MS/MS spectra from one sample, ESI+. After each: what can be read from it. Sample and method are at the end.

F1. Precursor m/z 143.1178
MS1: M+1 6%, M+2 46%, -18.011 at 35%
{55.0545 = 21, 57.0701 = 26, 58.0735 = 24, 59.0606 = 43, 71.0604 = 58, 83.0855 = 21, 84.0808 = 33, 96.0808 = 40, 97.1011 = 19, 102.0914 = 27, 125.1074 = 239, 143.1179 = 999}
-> Ion formula C7H15N2O+; adduct and structure open. Estimated probability 0.92. Retention 2659 s.
Peak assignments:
- 143.1179: C7H15N2O+ precursor
- 125.1074: C7H13N2+ (H2O lost)
- 102.0914: C5H12NO+ (C2H3N lost)
- 96.0808: C6H10N+ (CH5NO lost)
- 84.0808: C5H10N+ (C2H5NO lost)
- 83.0855: C6H11+ (CH4N2O lost)
- 71.0604: C3H7N2+ (C4H8O lost)
- 59.0606: C2H7N2+ (C5H8O lost)
- 57.0701: C4H9+ (C3H6N2O lost)
- 55.0545: C4H7+ (C3H8N2O lost)

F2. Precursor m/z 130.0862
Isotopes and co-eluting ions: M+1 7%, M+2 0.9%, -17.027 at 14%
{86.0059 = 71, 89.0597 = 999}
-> Ion formula C6H12NO2+; adduct and structure open. Estimated probability 0.98. Retention 2670 s.
Peak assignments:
- 89.0597: C4H9O2+ (C2H3N lost)

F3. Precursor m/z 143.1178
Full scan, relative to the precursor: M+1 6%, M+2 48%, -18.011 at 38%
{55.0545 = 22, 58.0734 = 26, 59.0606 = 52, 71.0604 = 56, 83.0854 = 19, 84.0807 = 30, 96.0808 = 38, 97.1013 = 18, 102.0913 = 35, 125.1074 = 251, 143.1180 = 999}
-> Ion formula C7H15N2O+; adduct and structure open. Estimated probability 0.92. Retention 2674 s.
Peak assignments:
- 143.1180: C7H15N2O+ precursor
- 125.1074: C7H13N2+ (H2O lost)
- 102.0913: C5H12NO+ (C2H3N lost)
- 96.0808: C6H10N+ (CH5NO lost)
- 84.0807: C5H10N+ (C2H5NO lost)
- 83.0854: C6H11+ (CH4N2O lost)
- 71.0604: C3H7N2+ (C4H8O lost)
- 59.0606: C2H7N2+ (C5H8O lost)
- 55.0545: C4H7+ (C3H8N2O lost)

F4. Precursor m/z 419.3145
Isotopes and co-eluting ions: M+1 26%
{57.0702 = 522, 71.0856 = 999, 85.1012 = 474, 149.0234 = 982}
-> Formula only (level 4): ion C26H43O4+; adduct uncertain. Retention 2665 s.
Peak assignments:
- 149.0234: C8H5O3+
- 85.1012: C6H13+
- 71.0856: C5H11+
- 57.0702: C4H9+

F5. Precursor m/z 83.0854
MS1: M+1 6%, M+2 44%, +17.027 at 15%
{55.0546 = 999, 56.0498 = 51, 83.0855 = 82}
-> Ion formula C6H11+; adduct and structure open. Estimated probability 0.99. Retention 2659 s.
Peak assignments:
- 83.0855: C6H11+ precursor
- 55.0546: C4H7+ (C2H4 lost)

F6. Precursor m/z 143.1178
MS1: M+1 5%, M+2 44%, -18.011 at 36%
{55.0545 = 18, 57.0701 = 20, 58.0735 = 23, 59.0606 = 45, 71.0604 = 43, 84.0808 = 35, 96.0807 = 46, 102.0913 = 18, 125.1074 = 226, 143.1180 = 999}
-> Ion formula C7H15N2O+; adduct and structure open. Estimated probability 0.92. Retention 2652 s.
Peak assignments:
- 143.1180: C7H15N2O+ precursor
- 125.1074: C7H13N2+ (H2O lost)
- 102.0913: C5H12NO+ (C2H3N lost)
- 96.0807: C6H10N+ (CH5NO lost)
- 84.0808: C5H10N+ (C2H5NO lost)
- 71.0604: C3H7N2+ (C4H8O lost)
- 59.0606: C2H7N2+ (C5H8O lost)
- 57.0701: C4H9+ (C3H6N2O lost)
- 55.0545: C4H7+ (C3H8N2O lost)

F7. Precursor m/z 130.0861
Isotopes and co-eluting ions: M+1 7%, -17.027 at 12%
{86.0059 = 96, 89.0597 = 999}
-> Ion formula C6H12NO2+; adduct and structure open. Estimated probability 0.98. Retention 2662 s.
Peak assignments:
- 89.0597: C4H9O2+ (C2H3N lost)

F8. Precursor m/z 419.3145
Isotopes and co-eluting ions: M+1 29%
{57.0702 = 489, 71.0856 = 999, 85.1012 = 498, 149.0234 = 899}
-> The ion is best explained as C26H43O4+. Retention 2657 s.
Peak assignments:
- 149.0234: C8H5O3+
- 85.1012: C6H13+
- 71.0856: C5H11+
- 57.0702: C4H9+

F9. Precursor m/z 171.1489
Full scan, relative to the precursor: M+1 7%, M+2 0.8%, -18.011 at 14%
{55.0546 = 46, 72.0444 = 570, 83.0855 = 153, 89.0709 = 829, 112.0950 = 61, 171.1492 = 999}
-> Ion C9H19N2O+, likely [M+H]+ of C9H18N2O; structure open. Estimated probability 0.91. Retention 2657 s.
Peak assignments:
- 171.1492: C9H19N2O+ precursor
- 89.0709: C3H9N2O+ (C6H10 lost)
- 83.0855: C6H11+ (C3H8N2O lost)
- 72.0444: C3H6NO+ (C6H13N lost)
- 55.0546: C4H7+
Structure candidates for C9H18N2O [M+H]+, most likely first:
- 3-Cyclohexyl-1,1-dimethylurea, CN(C)C(=O)NC1CCCCC1, p=0.28
- something else, p=0.72

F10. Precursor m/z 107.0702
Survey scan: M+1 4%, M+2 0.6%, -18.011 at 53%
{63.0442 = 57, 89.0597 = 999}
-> Ion formula C4H11O3+; adduct and structure open. Estimated probability 1.00. Retention 2676 s.
Peak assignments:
- 89.0597: C4H9O2+ (H2O lost)
- 63.0442: C2H7O2+ (C2H4O lost)
Structure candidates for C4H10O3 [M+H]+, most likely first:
- Diethylene glycol, OCCOCCO, p=0.11
- 1,2,4-Butanetriol, OCCC(O)CO, p=0.05
- something else, p=0.84

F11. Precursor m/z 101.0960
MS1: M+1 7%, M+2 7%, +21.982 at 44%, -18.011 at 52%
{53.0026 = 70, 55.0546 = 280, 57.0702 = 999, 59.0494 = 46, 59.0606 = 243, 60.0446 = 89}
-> Ion C6H13O+, likely [M+H]+ of C6H12O; structure open. Class: Organooxygen compounds. Estimated probability 0.91. Retention 2664 s.
Peak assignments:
- 59.0494: C3H7O+ (C3H6 lost)
- 57.0702: C4H9+ (C2H4O lost)
- 55.0546: C4H7+ (C2H6O lost)
Structure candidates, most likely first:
- n-Butyl vinyl ether, C=COCCCC as [M+H]+, p=0.16
- 2-Butoxyethanol, CCCCOCCO as [M+H-H2O]+, p=0.04
- 1-ethenoxy-2-methylpropane, C=COCC(C)C as [M+H]+, p=0.04
- 3-methylpentanal, CCC(C)CC=O as [M+H]+, p=0.03
- 3,3-Dimethylbutyraldehyde, CC(C)(C)CC=O as [M+H]+, p=0.03
- something else, p=0.70

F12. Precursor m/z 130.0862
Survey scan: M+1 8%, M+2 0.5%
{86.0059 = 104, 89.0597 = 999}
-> Ion formula C6H12NO2+; adduct and structure open. Estimated probability 0.98. Retention 2655 s.
Peak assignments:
- 89.0597: C4H9O2+ (C2H3N lost)

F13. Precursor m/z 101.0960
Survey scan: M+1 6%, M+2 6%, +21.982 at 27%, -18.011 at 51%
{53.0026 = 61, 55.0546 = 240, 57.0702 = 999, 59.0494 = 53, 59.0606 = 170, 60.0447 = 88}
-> Ion C6H13O+, likely [M+H]+ of C6H12O; structure open. Class: Organooxygen compounds. Estimated probability 0.91. Retention 2672 s.
Peak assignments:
- 59.0494: C3H7O+ (C3H6 lost)
- 57.0702: C4H9+ (C2H4O lost)
- 55.0546: C4H7+ (C2H6O lost)
Structure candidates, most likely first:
- n-Butyl vinyl ether, C=COCCCC as [M+H]+, p=0.16
- 2-Butoxyethanol, CCCCOCCO as [M+H-H2O]+, p=0.04
- 1-ethenoxy-2-methylpropane, C=COCC(C)C as [M+H]+, p=0.04
- 3-methylpentanal, CCC(C)CC=O as [M+H]+, p=0.03
- 3,3-Dimethylbutyraldehyde, CC(C)(C)CC=O as [M+H]+, p=0.03
- something else, p=0.70

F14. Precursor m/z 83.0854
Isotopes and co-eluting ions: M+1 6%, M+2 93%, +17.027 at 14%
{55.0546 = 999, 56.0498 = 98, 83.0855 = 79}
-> Ion formula C6H11+; adduct and structure open. Estimated probability 0.99. Retention 2674 s.
Peak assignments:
- 83.0855: C6H11+ precursor
- 55.0546: C4H7+ (C2H4 lost)

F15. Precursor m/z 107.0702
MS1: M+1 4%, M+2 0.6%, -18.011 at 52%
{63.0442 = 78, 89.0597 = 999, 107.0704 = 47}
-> Ion formula C4H11O3+; adduct and structure open. Estimated probability 1.00. Retention 2654 s.
Peak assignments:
- 107.0704: C4H11O3+ precursor
- 89.0597: C4H9O2+ (H2O lost)
- 63.0442: C2H7O2+ (C2H4O lost)
Structure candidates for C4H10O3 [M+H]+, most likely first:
- Diethylene glycol, OCCOCCO, p=0.11
- 1,2,4-Butanetriol, OCCC(O)CO, p=0.09
- 3-methoxypropane-1,2-diol, COCC(O)CO, p=0.04
- something else, p=0.76

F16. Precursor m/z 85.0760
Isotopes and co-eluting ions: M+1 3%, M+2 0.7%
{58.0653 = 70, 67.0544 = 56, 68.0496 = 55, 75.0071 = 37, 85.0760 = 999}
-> Ion formula C4H9N2+; adduct and structure open. Estimated probability 0.99. Retention 2672 s.
Peak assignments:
- 85.0760: C4H9N2+ precursor
- 68.0496: C4H6N+ (NH3 lost)
- 58.0653: C3H8N+ (HCN lost)
Structure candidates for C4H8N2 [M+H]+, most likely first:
- Dimethylaminoacetonitrile, CN(C)CC#N, p=0.10
- something else, p=0.90

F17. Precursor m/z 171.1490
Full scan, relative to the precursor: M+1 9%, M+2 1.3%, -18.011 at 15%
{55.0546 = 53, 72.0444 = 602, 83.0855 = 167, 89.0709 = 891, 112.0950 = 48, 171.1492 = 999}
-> Ion C9H19N2O+, likely [M+H]+ of C9H18N2O; structure open. Estimated probability 0.91. Retention 2672 s.
Peak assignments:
- 171.1492: C9H19N2O+ precursor
- 89.0709: C3H9N2O+ (C6H10 lost)
- 83.0855: C6H11+ (C3H8N2O lost)
- 72.0444: C3H6NO+ (C6H13N lost)
- 55.0546: C4H7+
Structure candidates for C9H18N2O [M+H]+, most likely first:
- 3-Cyclohexyl-1,1-dimethylurea, CN(C)C(=O)NC1CCCCC1, p=0.28
- something else, p=0.72

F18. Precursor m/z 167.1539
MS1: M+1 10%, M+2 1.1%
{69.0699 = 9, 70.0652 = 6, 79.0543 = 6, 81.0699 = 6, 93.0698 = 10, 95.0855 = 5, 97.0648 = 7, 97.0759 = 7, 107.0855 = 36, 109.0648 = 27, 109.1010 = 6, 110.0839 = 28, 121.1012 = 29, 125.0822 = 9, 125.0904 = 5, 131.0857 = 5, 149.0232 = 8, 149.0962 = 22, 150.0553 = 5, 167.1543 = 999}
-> Ion formula C10H19N2+; adduct and structure open. Estimated probability 0.97. Retention 2663 s.
Peak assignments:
- 167.1543: C10H19N2+ precursor
- 121.1012: C9H13+ (CH6N2 lost)
- 109.1010: C8H13+ (C2H6N2 lost)
- 107.0855: C8H11+ (C2H8N2 lost)
- 97.0759: C5H9N2+ (C5H10 lost)
- 95.0855: C7H11+ (C3H8N2 lost)
- 93.0698: C7H9+ (C3H10N2 lost)
- 81.0699: C6H9+ (C4H10N2 lost)
- 79.0543: C6H7+ (C4H12N2 lost)
- 70.0652: C4H8N+ (C6H11N lost)
- 69.0699: C5H9+ (C5H10N2 lost)

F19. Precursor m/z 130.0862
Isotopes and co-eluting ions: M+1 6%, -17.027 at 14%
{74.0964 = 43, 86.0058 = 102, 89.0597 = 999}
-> Ion formula C6H12NO2+; adduct and structure open. Estimated probability 0.98. Retention 2677 s.
Peak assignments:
- 89.0597: C4H9O2+ (C2H3N lost)
- 74.0964: C4H12N+ (C2O2 lost)

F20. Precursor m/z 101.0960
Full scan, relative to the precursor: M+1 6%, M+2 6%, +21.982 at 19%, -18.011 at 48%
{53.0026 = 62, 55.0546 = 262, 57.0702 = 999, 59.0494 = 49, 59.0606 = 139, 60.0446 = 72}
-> Ion C6H13O+, likely [M+H]+ of C6H12O; structure open. Class: Organooxygen compounds. Estimated probability 0.91. Retention 2657 s.
Peak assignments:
- 59.0494: C3H7O+ (C3H6 lost)
- 57.0702: C4H9+ (C2H4O lost)
- 55.0546: C4H7+ (C2H6O lost)
Structure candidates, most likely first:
- n-Butyl vinyl ether, C=COCCCC as [M+H]+, p=0.16
- 2-Butoxyethanol, CCCCOCCO as [M+H-H2O]+, p=0.04
- 1-ethenoxy-2-methylpropane, C=COCC(C)C as [M+H]+, p=0.04
- 3-methylpentanal, CCC(C)CC=O as [M+H]+, p=0.03
- 3,3-Dimethylbutyraldehyde, CC(C)(C)CC=O as [M+H]+, p=0.03
- something else, p=0.70

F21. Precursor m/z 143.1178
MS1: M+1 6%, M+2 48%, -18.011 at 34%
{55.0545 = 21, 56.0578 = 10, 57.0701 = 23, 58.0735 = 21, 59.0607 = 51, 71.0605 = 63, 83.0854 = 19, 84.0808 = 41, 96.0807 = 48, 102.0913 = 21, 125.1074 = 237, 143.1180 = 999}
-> Ion formula C7H15N2O+; adduct and structure open. Estimated probability 0.92. Retention 2667 s.
Peak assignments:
- 143.1180: C7H15N2O+ precursor
- 125.1074: C7H13N2+ (H2O lost)
- 102.0913: C5H12NO+ (C2H3N lost)
- 96.0807: C6H10N+ (CH5NO lost)
- 84.0808: C5H10N+ (C2H5NO lost)
- 83.0854: C6H11+ (CH4N2O lost)
- 71.0605: C3H7N2+ (C4H8O lost)
- 59.0607: C2H7N2+ (C5H8O lost)
- 57.0701: C4H9+ (C3H6N2O lost)
- 55.0545: C4H7+ (C3H8N2O lost)

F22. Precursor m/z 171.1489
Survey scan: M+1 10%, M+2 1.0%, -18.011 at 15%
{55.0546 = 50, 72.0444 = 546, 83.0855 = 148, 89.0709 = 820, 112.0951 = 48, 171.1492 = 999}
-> Ion C9H19N2O+, likely [M+H]+ of C9H18N2O; structure open. Estimated probability 0.91. Retention 2664 s.
Peak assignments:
- 171.1492: C9H19N2O+ precursor
- 89.0709: C3H9N2O+ (C6H10 lost)
- 83.0855: C6H11+ (C3H8N2O lost)
- 72.0444: C3H6NO+ (C6H13N lost)
- 55.0546: C4H7+
Structure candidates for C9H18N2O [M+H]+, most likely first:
- 3-Cyclohexyl-1,1-dimethylurea, CN(C)C(=O)NC1CCCCC1, p=0.28
- something else, p=0.72

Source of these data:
MS platform: Thermo Exactive Plus Orbitrap
Sample metadata: method: HILIC, positive mode; run type: blank
Title: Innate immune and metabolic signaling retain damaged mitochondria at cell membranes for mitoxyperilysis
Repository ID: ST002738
